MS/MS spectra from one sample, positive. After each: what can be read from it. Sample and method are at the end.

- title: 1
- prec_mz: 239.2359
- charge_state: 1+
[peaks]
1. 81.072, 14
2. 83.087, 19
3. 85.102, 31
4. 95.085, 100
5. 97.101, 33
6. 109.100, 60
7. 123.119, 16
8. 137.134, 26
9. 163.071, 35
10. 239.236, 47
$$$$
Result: The ion is C16H31O+. Estimated probability 1.00. Retention 7.6 min.
Assigned peaks: m/z 239.236 C16H31O+ (precursor); m/z 137.134 C10H17+; m/z 123.119 C9H15+; m/z 109.100 C8H13+; m/z 97.101 C7H13+; m/z 95.085 C7H11+; m/z 85.102 C6H13+; m/z 83.087 C6H11+

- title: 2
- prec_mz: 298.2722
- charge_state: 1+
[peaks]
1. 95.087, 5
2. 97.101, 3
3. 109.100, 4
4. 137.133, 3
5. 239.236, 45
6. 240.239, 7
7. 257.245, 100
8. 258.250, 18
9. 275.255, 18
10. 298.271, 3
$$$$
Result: The ion is C18H36NO2+. Estimated probability 0.95. Retention 7.6 min.
Assigned peaks: m/z 298.271 C18H36NO2+ (precursor); m/z 257.245 C16H33O2+; m/z 239.236 C16H31O+; m/z 95.087 C7H11+

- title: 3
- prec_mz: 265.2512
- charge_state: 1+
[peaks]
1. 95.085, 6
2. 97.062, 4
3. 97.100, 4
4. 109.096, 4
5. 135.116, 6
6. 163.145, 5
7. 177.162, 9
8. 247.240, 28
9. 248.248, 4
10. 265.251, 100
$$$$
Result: The ion is C18H33O+. Estimated probability 0.99. Retention 7.7 min.
Assigned peaks: m/z 265.251 C18H33O+ (precursor); m/z 247.240 C18H31+; m/z 177.162 C13H21+; m/z 135.116 C10H15+; m/z 97.100 C7H13+; m/z 95.085 C7H11+

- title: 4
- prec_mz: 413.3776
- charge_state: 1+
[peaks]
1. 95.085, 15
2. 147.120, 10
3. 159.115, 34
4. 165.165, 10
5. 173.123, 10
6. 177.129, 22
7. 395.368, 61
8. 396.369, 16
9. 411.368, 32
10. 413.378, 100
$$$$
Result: The ion is C29H49O+. Estimated probability 0.91. Retention 8.4 min.
Candidates for C29H48O [M+H]+, with the chance of each: C=CCC(C)CCCC(C)C1CCC2C3=C(CCC21C)C1(C)CCC(O)CC1CC3, p=7%; 4,4-dimethyl-5alpha-cholesta-8,24-dien-3beta-ol, CC(C)=CCCC(C)C1CCC2C3=C(CCC21C)C1(C)CCC(O)C(C)(C)C1CC3, p=4%; something else, p=89%
Assigned peaks: m/z 413.378 C29H49O+ (precursor); m/z 395.368 C29H47+; m/z 177.129 C12H17O+; m/z 165.165 C12H21+; m/z 159.115 C12H15+; m/z 95.085 C7H11+

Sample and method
Source given for the study: environmental samples
Instrument: maXis
Setting: temperate forest facility
Material: soil swab near human cadaver
Treatment: cadaver decomposition
Method: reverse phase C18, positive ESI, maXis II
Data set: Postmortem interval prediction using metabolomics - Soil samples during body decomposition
